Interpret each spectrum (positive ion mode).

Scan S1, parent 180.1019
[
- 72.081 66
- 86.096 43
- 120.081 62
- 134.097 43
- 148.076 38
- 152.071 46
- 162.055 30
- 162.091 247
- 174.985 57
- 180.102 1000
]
Ion C10H14NO2+, likely [M+H]+ of C10H13NO2; structure open. It comes off at 1.5 min.
Annotated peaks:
- 72.081 = C4H10N+
- 120.081 = C8H10N+ (C2H4O2 lost)
- 134.097 = C9H12N+ (CH2O2 lost)
- 148.076 = C9H10NO+ (CH4O lost)
- 152.071 = C8H10NO2+ (C2H4 lost)
- 162.091 = C10H12NO+ (H2O lost)
- 180.102 = precursor
Possible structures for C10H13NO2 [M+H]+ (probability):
- fusaric acid, CCCCc1ccc(C(=O)O)nc1 (7%)
- CC(O)=C1CC(=O)C2=C1CCCN2 (6%)
- not listed (87%)

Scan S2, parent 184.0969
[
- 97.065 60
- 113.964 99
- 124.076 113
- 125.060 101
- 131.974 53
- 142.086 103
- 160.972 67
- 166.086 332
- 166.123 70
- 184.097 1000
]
Ion formula C9H14NO3+; adduct and structure open. It comes off at 1.6 min.
Annotated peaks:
- 97.065 = C6H9O+ (C3H5NO2 lost)
- 124.076 = C7H10NO+ (C2H4O2 lost)
- 125.060 = C7H9O2+ (C2H5NO lost)
- 142.086 = C7H12NO2+ (C2H2O lost)
- 166.086 = C9H12NO2+ (H2O lost)
- 184.097 = precursor

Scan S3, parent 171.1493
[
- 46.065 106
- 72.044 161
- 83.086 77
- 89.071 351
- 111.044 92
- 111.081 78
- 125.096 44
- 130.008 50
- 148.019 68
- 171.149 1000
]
Ion C9H19N2O+, likely [M+H]+ of C9H18N2O; structure open. It comes off at 1.6 min.
Annotated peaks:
- 46.065 = C2H8N+
- 72.044 = C3H6NO+ (C6H13N lost)
- 83.086 = C6H11+ (C3H8N2O lost)
- 89.071 = C3H9N2O+ (C6H10 lost)
- 111.081 = C7H11O+ (C2H8N2 lost)
- 125.096 = C8H13O+ (CH6N2 lost)
- 171.149 = precursor
Possible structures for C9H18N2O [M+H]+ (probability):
- 3-Cyclohexyl-1,1-dimethylurea, CN(C)C(=O)NC1CCCCC1 (43%)
- not listed (57%)

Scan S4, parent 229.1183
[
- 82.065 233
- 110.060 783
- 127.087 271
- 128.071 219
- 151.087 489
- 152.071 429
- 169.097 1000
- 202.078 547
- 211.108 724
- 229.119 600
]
Ion formula C10H17N2O4+; adduct and structure open. It comes off at 1.6 min.
Annotated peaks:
- 82.065 = C5H8N+
- 110.060 = C6H8NO+
- 127.087 = C6H11N2O+
- 128.071 = C6H10NO2+
- 151.087 = C8H11N2O+ (C2H6O3 lost)
- 152.071 = C8H10NO2+ (C2H7NO2 lost)
- 169.097 = C8H13N2O2+ (C2H4O2 lost)
- 211.108 = C10H15N2O3+ (H2O lost)
- 229.119 = precursor
Possible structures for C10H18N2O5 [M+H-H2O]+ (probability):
- CC(=O)NC1C(O)OC(C)C(O)C1NC(C)=O (5%)
- 2,4-diacetamido-2,4,6-trideoxy-altrose, CC(=O)NC1C(C)OC(O)C(NC(C)=O)C1O (5%)
- not listed (90%)

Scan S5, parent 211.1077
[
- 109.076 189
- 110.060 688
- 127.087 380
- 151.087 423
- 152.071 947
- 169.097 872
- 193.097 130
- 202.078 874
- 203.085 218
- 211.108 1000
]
Ion formula C10H15N2O3+; adduct and structure open. It comes off at 1.6 min.
Annotated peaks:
- 109.076 = C6H9N2+
- 110.060 = C6H8NO+
- 127.087 = C6H11N2O+ (C4H4O2 lost)
- 151.087 = C8H11N2O+ (C2H4O2 lost)
- 152.071 = C8H10NO2+ (C2H5NO lost)
- 169.097 = C8H13N2O2+ (C2H2O lost)
- 193.097 = C10H13N2O2+ (H2O lost)
- 211.108 = precursor

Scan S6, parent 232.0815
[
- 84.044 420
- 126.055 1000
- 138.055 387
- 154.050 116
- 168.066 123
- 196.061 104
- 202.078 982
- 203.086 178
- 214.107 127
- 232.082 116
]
Ion formula C9H14NO6+; adduct and structure open. It comes off at 1.6 min.
Annotated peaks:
- 84.044 = C4H6NO+
- 126.055 = C6H8NO2+
- 138.055 = C7H8NO2+ (C2H6O4 lost)
- 154.050 = C7H8NO3+ (C2H6O3 lost)
- 168.066 = C8H10NO3+ (CH2O2 + H2O lost)
- 196.061 = C9H10NO4+ (2 H2O lost)
- 232.082 = precursor

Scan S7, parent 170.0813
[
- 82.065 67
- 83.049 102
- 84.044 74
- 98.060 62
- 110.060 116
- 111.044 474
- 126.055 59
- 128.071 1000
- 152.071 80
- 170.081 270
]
Ion formula C8H12NO3+; adduct and structure open. May be an in-source fragment. It comes off at 1.6 min.
Annotated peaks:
- 82.065 = C5H8N+ (C3H4O3 lost)
- 83.049 = C5H7O+ (C3H5NO2 lost)
- 84.044 = C4H6NO+ (C4H6O2 lost)
- 98.060 = C5H8NO+ (C3H4O2 lost)
- 110.060 = C6H8NO+ (C2H4O2 lost)
- 111.044 = C6H7O2+ (C2H5NO lost)
- 126.055 = C6H8NO2+ (C2H4O lost)
- 128.071 = C6H10NO2+ (C2H2O lost)
- 152.071 = C8H10NO2+ (H2O lost)
- 170.081 = precursor

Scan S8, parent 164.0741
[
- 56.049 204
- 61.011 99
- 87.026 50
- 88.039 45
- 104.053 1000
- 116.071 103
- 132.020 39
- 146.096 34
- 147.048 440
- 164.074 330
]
Ion formula C6H14NO2S+; adduct and structure open. Class: Carboxylic acids and derivatives. It comes off at 1.7 min.
Annotated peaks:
- 56.049 = C3H6N+
- 61.011 = C2H5S+
- 87.026 = C4H7S+ (C2H7NO2 lost)
- 88.039 = C3H6NO2+ (C3H8S lost)
- 104.053 = C4H10NS+ (C2H4O2 lost)
- 116.071 = C5H10NO2+ (CH4S lost)
- 147.048 = C6H11O2S+ (NH3 lost)
- 164.074 = precursor

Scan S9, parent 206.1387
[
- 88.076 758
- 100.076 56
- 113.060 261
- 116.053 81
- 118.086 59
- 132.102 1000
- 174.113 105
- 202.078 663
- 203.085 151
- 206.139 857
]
Ion formula C9H20NO4+; adduct and structure open. It comes off at 1.7 min.
Annotated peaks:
- 88.076 = C4H10NO+
- 100.076 = C5H10NO+
- 113.060 = C6H9O2+ (C3H11NO2 lost)
- 118.086 = C5H12NO2+ (C4H8O2 lost)
- 132.102 = C6H14NO2+ (C3H6O2 lost)
- 174.113 = C8H16NO3+ (CH4O lost)
- 206.139 = precursor

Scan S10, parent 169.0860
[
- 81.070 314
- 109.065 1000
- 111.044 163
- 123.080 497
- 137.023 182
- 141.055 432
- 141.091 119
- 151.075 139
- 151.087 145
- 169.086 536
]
Ion C9H13O3+, likely [M+H]+ of C9H12O3; structure open. It comes off at 1.7 min.
Annotated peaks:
- 81.070 = C6H9+ (C3H4O3 lost)
- 109.065 = C7H9O+ (C2H4O2 lost)
- 111.044 = C6H7O2+ (C3H6O lost)
- 123.080 = C8H11O+ (CH2O2 lost)
- 141.055 = C7H9O3+ (C2H4 lost)
- 141.091 = C8H13O2+ (CO lost)
- 151.075 = C9H11O2+ (H2O lost)
- 169.086 = precursor
Possible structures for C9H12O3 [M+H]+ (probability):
- 3-methyl-2-(3-oxobutyl)-2H-furan-5-one, CC(=O)CCC1OC(=O)C=C1C (24%)
- CC(=O)CCC1=C(C)COC1=O (in silico) (8%)
- 3,5-dimethyl-5-(2-oxopropyl)furan-2-one, CC(=O)CC1(C)C=C(C)C(=O)O1 (5%)
- 2-(3-oxobutyl)cyclopentane-1,3-dione, CC(=O)CCC1C(=O)CCC1=O (3%)
- not listed (60%)

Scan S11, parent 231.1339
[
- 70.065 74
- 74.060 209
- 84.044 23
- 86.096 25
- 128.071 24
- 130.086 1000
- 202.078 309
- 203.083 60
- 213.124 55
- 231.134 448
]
Ion C10H19N2O4+, likely [M+H]+ of C10H18N2O4; structure open. Class: Carboxylic acids and derivatives. It comes off at 1.8 min.
Annotated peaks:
- 70.065 = C4H8N+
- 74.060 = C3H8NO+
- 130.086 = C6H12NO2+
- 213.124 = C10H17N2O3+ (H2O lost)
- 231.134 = precursor
Possible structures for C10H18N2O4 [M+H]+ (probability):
- COC(=O)C1CCCN1C(=O)C(N)C(C)O (in silico) (8%)
- CC(O)C(N)C(=O)N1CCCCC1C(=O)O (4%)
- not listed (88%)

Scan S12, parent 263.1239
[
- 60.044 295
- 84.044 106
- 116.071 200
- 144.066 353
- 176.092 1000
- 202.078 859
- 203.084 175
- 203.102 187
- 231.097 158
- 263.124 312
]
Ion C10H19N2O6+, likely [M+H]+ of C10H18N2O6; structure open. Class: Carboxylic acids and derivatives. It comes off at 1.8 min.
Annotated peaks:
- 60.044 = C2H6NO+
- 84.044 = C4H6NO+
- 116.071 = C5H10NO2+
- 144.066 = C6H10NO3+
- 176.092 = C7H14NO4+ (C3H5NO2 lost)
- 203.102 = C8H15N2O4+ (C2H4O2 lost)
- 231.097 = C9H15N2O5+ (CH4O lost)
- 263.124 = precursor
Possible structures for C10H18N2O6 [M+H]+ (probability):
- COC(=O)CCC(NC(=O)C(N)CO)C(=O)OC (in silico) (16%)
- not listed (84%)

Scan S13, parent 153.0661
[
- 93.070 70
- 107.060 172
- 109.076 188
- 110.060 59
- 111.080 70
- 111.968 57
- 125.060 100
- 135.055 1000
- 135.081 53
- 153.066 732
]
Ion formula C7H9N2O2+; adduct and structure open. It comes off at 1.8 min.
Annotated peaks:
- 107.060 = C6H7N2+ (CH2O2 lost)
- 109.076 = C6H9N2+ (CO2 lost)
- 110.060 = C6H8NO+ (HNCO lost)
- 135.055 = C7H7N2O+ (H2O lost)
- 153.066 = precursor

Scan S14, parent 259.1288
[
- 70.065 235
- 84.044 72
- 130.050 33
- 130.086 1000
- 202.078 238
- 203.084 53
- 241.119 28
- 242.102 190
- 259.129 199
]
Ion C11H19N2O5+, likely [M+H]+ of C11H18N2O5; structure open. Class: Carboxylic acids and derivatives. It comes off at 1.8 min.
Annotated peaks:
- 70.065 = C4H8N+
- 84.044 = C4H6NO+
- 130.086 = C6H12NO2+
- 242.102 = C11H16NO5+ (NH3 lost)
- 259.129 = precursor
Possible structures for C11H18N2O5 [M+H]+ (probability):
- COC(=O)C1CCCN1C(=O)CCC(N)C(=O)O (in silico) (14%)
- not listed (86%)

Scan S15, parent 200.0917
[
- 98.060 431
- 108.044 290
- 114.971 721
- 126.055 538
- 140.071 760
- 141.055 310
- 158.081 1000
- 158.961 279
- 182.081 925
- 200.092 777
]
Ion formula C9H14NO4+; adduct and structure open. It comes off at 1.8 min.
Annotated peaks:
- 98.060 = C5H8NO+
- 108.044 = C6H6NO+ (C3H8O3 lost)
- 126.055 = C6H8NO2+ (C3H6O2 lost)
- 140.071 = C7H10NO2+ (C2H4O2 lost)
- 141.055 = C7H9O3+ (C2H5NO lost)
- 158.081 = C7H12NO3+ (C2H2O lost)
- 182.081 = C9H12NO3+ (H2O lost)
- 200.092 = precursor

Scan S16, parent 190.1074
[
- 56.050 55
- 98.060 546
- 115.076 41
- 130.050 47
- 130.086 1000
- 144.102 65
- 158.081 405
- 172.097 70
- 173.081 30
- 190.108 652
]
Ion formula C8H16NO4+; adduct and structure open. Class: Carboxylic acids and derivatives. It comes off at 1.8 min.
Annotated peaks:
- 56.050 = C3H6N+
- 98.060 = C5H8NO+ (C3H8O3 lost)
- 115.076 = C6H11O2+ (C2H5NO2 lost)
- 130.050 = C5H8NO3+ (C3H8O lost)
- 130.086 = C6H12NO2+ (C2H4O2 lost)
- 144.102 = C7H14NO2+ (CH2O2 lost)
- 158.081 = C7H12NO3+ (CH4O lost)
- 172.097 = C8H14NO3+ (H2O lost)
- 190.108 = precursor

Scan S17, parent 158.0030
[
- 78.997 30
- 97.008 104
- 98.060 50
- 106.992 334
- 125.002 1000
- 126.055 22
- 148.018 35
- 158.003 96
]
Not annotated. It comes off at 1.8 min.

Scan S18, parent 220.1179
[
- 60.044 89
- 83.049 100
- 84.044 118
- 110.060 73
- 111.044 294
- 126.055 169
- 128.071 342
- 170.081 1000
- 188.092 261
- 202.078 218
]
Ion C9H18NO5+, likely [M+H]+ of C9H17NO5; structure open. Class: Organooxygen compounds. It comes off at 1.9 min.
Annotated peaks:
- 60.044 = C2H6NO+
- 83.049 = C5H7O+
- 84.044 = C4H6NO+
- 110.060 = C6H8NO+
- 111.044 = C6H7O2+
- 126.055 = C6H8NO2+ (C3H10O3 lost)
- 128.071 = C6H10NO2+ (C3H8O3 lost)
- 170.081 = C8H12NO3+ (CH6O2 lost)
- 188.092 = C8H14NO4+ (CH4O lost)

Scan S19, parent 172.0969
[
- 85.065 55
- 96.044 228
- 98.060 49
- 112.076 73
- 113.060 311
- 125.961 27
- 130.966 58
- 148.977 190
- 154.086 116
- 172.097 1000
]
Ion formula C8H14NO3+; adduct and structure open. It comes off at 1.9 min.
Annotated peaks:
- 85.065 = C5H9O+ (C3H5NO2 lost)
- 96.044 = C5H6NO+ (C3H8O2 lost)
- 98.060 = C5H8NO+ (C3H6O2 lost)
- 112.076 = C6H10NO+ (C2H4O2 lost)
- 113.060 = C6H9O2+ (C2H5NO lost)
- 154.086 = C8H12NO2+ (H2O lost)
- 172.097 = precursor

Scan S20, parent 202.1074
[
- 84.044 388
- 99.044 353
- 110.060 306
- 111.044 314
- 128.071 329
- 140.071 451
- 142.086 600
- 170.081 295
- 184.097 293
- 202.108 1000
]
Ion formula C9H16NO4+; adduct and structure open. It comes off at 1.9 min.
Annotated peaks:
- 84.044 = C4H6NO+
- 99.044 = C5H7O2+
- 110.060 = C6H8NO+ (C3H8O3 lost)
- 111.044 = C6H7O2+ (C3H9NO2 lost)
- 128.071 = C6H10NO2+ (C3H6O2 lost)
- 140.071 = C7H10NO2+ (C2H6O2 lost)
- 142.086 = C7H12NO2+ (C2H4O2 lost)
- 170.081 = C8H12NO3+ (CH4O lost)
- 184.097 = C9H14NO3+ (H2O lost)
- 202.108 = precursor

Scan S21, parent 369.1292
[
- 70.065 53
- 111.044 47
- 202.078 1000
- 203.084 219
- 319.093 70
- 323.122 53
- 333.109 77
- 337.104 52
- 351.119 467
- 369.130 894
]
Formula C16H20N2O8 ([M+H]+), rings plus double bonds: 8. No structure assigned. It comes off at 1.9 min.
Annotated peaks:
- 70.065 = C4H8N+
- 111.044 = C6H7O2+
- 319.093 = C15H15N2O6+ (CH6O2 lost)
- 333.109 = C16H17N2O6+ (2 H2O lost)
- 337.104 = C15H17N2O7+ (CH4O lost)
- 351.119 = C16H19N2O7+ (H2O lost)
- 369.130 = precursor

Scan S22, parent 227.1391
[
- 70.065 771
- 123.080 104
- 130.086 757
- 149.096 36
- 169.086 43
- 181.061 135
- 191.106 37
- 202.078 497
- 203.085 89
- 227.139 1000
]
Ion C11H19N2O3+, likely [M+H]+ of C11H18N2O3; structure open. Class: Carboxylic acids and derivatives. It comes off at 2.0 min.
Annotated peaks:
- 70.065 = C4H8N+
- 123.080 = C8H11O+
- 130.086 = C6H12NO2+ (C5H7NO lost)
- 149.096 = C10H13O+ (CH6N2O2 lost)
- 169.086 = C9H13O3+ (C2H6N2 lost)
- 227.139 = precursor

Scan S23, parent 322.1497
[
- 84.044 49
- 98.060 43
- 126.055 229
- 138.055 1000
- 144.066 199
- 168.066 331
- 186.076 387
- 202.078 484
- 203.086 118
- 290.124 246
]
Ion C13H24NO8+, likely [M+H]+ of C13H23NO8; structure open. Class: Organooxygen compounds. It comes off at 2.0 min.
Annotated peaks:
- 84.044 = C4H6NO+
- 98.060 = C5H8NO+
- 126.055 = C6H8NO2+
- 138.055 = C7H8NO2+
- 144.066 = C6H10NO3+
- 168.066 = C8H10NO3+
- 186.076 = C8H12NO4+
- 290.124 = C12H20NO7+ (CH4O lost)
Possible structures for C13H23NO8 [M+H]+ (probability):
- COC(=O)C(C)OC1C(O)C(CO)OC(OC)C1NC(C)=O (30%)
- CC(=O)NC1C(OCCCCC(=O)O)OC(CO)C(O)C1O (3%)
- not listed (67%)

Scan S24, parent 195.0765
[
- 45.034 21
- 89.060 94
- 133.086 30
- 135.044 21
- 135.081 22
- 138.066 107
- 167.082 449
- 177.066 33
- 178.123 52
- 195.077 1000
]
Ion C9H11N2O3+, likely [M+H]+ of C9H10N2O3; structure open. It comes off at 2.0 min.
Annotated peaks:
- 45.034 = C2H5O+
- 135.044 = C8H7O2+ (CH4N2O lost)
- 167.082 = C8H11N2O2+ (CO lost)
- 177.066 = C9H9N2O2+ (H2O lost)
- 195.077 = precursor

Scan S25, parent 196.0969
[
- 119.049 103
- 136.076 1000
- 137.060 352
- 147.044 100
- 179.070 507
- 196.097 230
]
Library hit: Tyrosine methyl ester; C10H13NO3; [M+H]+; C(c1ccc(O)cc1)C(N)C(=O)OC. Class: Organic acids and derivatives / Carboxylic acids and derivatives. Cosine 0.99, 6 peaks. It comes off at 2.0 min.
Annotated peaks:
- 119.049 = C8H7O+ (C2H7NO2 lost)
- 136.076 = C8H10NO+ tyrosine immonium
- 137.060 = C8H9O2+ (C2H5NO lost)
- 147.044 = C9H7O2+ (CH7NO lost)
- 179.070 = C10H11O3+ (NH3 lost)
- 196.097 = precursor

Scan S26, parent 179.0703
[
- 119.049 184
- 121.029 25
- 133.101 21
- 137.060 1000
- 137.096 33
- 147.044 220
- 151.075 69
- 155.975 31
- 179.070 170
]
Level 3: related to the [M+H]+ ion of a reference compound, O=C1CCc2ccc(O)cc2O1, with +CH2 (+14.0157 Da). Formula C10H10O3, [M+H]+. Likely change: one more CH2 (methylated form or homolog). The formula is firmer than the structure. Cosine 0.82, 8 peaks. Possibly an in-source product of S25. It comes off at 2.0 min.
Annotated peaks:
- 119.049 = C8H7O+ (C2H4O2 lost)
- 137.060 = C8H9O2+ (C2H2O lost)
- 147.044 = C9H7O2+ (CH4O lost)
- 151.075 = C9H11O2+ (CO lost)
- 179.070 = precursor

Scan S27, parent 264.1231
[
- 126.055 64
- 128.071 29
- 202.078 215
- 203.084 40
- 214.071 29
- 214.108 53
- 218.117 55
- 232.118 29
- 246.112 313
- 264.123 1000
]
Ion formula C14H18NO4+; adduct and structure open. It comes off at 2.1 min.
Annotated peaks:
- 126.055 = C6H8NO2+
- 128.071 = C6H10NO2+
- 214.108 = C10H16NO4+ (C4H2 lost)
- 218.117 = C13H16NO2+ (CH2O2 lost)
- 246.112 = C14H16NO3+ (H2O lost)
- 264.123 = precursor

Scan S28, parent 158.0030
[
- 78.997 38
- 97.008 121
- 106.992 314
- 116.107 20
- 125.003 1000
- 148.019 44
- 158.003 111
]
Unknown. It comes off at 2.1 min.

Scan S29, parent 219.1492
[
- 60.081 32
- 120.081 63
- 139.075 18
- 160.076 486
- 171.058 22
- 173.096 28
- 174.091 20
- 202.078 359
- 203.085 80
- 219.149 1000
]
Ion formula C13H19N2O+; adduct and structure open. It comes off at 2.1 min.
Annotated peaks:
- 60.081 = C3H10N+
- 120.081 = C8H10N+ (C5H9NO lost)
- 160.076 = C10H10NO+ (C3H9N lost)
- 173.096 = C12H13O+ (CH6N2 lost)
- 174.091 = C11H12NO+ (C2H7N lost)
- 219.149 = precursor

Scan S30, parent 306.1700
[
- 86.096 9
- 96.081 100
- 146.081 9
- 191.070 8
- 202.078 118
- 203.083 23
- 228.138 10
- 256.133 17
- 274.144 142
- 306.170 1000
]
Ion C17H24NO4+, likely [M+H]+ of C17H23NO4; structure open. It comes off at 2.2 min.
Annotated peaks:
- 86.096 = C5H12N+
- 96.081 = C6H10N+
- 146.081 = C6H12NO3+
- 191.070 = C11H11O3+
- 228.138 = C15H18NO+ (C2H6O3 lost)
- 256.133 = C16H18NO2+ (CH6O2 lost)
- 274.144 = C16H20NO3+ (CH4O lost)
- 306.170 = precursor

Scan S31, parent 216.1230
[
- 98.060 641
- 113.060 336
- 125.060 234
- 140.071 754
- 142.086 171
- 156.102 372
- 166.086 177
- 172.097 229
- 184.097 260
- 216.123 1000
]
Ion formula C10H18NO4+; adduct and structure open. It comes off at 2.2 min.
Annotated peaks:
- 98.060 = C5H8NO+
- 113.060 = C6H9O2+
- 125.060 = C7H9O2+ (C3H9NO2 lost)
- 140.071 = C7H10NO2+ (C3H8O2 lost)
- 142.086 = C7H12NO2+ (C3H6O2 lost)
- 156.102 = C8H14NO2+ (C2H4O2 lost)
- 166.086 = C9H12NO2+ (CH6O2 lost)
- 172.097 = C8H14NO3+ (C2H4O lost)
- 184.097 = C9H14NO3+ (CH4O lost)
- 216.123 = precursor

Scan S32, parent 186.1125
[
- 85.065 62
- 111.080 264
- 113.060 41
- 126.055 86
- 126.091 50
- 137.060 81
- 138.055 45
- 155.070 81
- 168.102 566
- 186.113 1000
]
Ion formula C9H16NO3+; adduct and structure open. It comes off at 2.3 min.
Annotated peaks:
- 85.065 = C5H9O+
- 111.080 = C7H11O+ (C2H5NO2 lost)
- 113.060 = C6H9O2+ (C3H7NO lost)
- 126.055 = C6H8NO2+ (C3H8O lost)
- 126.091 = C7H12NO+ (C2H4O2 lost)
- 137.060 = C8H9O2+ (CH7NO lost)
- 138.055 = C7H8NO2+ (C2H8O lost)
- 155.070 = C8H11O3+ (CH5N lost)
- 168.102 = C9H14NO2+ (H2O lost)
- 186.113 = precursor

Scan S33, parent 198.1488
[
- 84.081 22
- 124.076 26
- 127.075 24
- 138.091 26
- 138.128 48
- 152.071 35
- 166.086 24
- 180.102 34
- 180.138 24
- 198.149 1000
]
Ion formula C11H20NO2+; adduct and structure open. It comes off at 2.3 min.
Annotated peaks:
- 84.081 = C5H10N+
- 124.076 = C7H10NO+ (C4H10O lost)
- 127.075 = C7H11O2+ (C4H9N lost)
- 138.091 = C8H12NO+ (C3H8O lost)
- 138.128 = C9H16N+ (C2H4O2 lost)
- 180.138 = C11H18NO+ (H2O lost)
- 198.149 = precursor

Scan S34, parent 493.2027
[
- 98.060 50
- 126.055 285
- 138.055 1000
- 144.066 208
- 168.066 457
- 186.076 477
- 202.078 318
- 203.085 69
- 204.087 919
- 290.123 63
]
Ion C20H33N2O12+, likely [M+H]+ of C20H32N2O12; structure open. Class: Organooxygen compounds. It comes off at 2.4 min.
Annotated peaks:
- 98.060 = C5H8NO+
- 126.055 = C6H8NO2+
- 138.055 = C7H8NO2+
- 144.066 = C6H10NO3+
- 168.066 = C8H10NO3+
- 186.076 = C8H12NO4+
- 204.087 = C8H14NO5+
- 290.123 = C12H20NO7+

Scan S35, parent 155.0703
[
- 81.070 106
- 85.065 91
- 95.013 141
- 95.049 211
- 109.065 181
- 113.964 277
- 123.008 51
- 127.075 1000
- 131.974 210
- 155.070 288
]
Ion formula C8H11O3+; adduct and structure open. It comes off at 2.4 min.
Annotated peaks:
- 81.070 = C6H9+ (C2H2O3 lost)
- 85.065 = C5H9O+ (C3H2O2 lost)
- 95.013 = C5H3O2+ (C3H8O lost)
- 95.049 = C6H7O+ (C2H4O2 lost)
- 109.065 = C7H9O+ (CH2O2 lost)
- 127.075 = C7H11O2+ (CO lost)
- 155.070 = precursor

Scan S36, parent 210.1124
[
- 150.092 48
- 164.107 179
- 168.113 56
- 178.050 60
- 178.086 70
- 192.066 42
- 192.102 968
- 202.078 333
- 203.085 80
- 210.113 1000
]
Ion C11H16NO3+, likely [M+H]+ of C11H15NO3; structure open. It comes off at 2.4 min.
Annotated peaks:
- 150.092 = C9H12NO+ (C2H4O2 lost)
- 164.107 = C10H14NO+ (CH2O2 lost)
- 178.086 = C10H12NO2+ (CH4O lost)
- 192.102 = C11H14NO2+ (H2O lost)
- 210.113 = precursor

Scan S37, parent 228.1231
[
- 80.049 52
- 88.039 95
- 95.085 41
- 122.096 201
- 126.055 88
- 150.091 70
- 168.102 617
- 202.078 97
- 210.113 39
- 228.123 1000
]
Ion C11H18NO4+, likely [M+H]+ of C11H17NO4; structure open. Class: Carboxylic acids and derivatives. It comes off at 2.4 min.
Annotated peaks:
- 80.049 = C5H6N+
- 88.039 = C3H6NO2+
- 95.085 = C7H11+
- 122.096 = C8H12N+
- 126.055 = C6H8NO2+
- 150.091 = C9H12NO+ (C2H6O3 lost)
- 168.102 = C9H14NO2+ (C2H4O2 lost)
- 210.113 = C11H16NO3+ (H2O lost)
- 228.123 = precursor

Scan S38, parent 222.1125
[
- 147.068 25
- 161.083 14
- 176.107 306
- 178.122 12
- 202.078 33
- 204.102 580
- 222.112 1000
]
Ion formula C12H16NO3+; adduct and structure open. It comes off at 2.4 min.
Annotated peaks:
- 176.107 = C11H14NO+ (CH2O2 lost)
- 204.102 = C12H14NO2+ (H2O lost)
- 222.112 = precursor

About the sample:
Listed for the study as a whole: Synechococcus, environmental samples
Mass spectrometer: Orbitrap Exploris 480
Sample metadata: method: Pos mode, MS2, Orbitrap Exploris 480, C18; material: DOM extract with medium algal extract (15 ug)
Study: DOM Interlab Ring Trial LCMS - Lab 26
MassIVE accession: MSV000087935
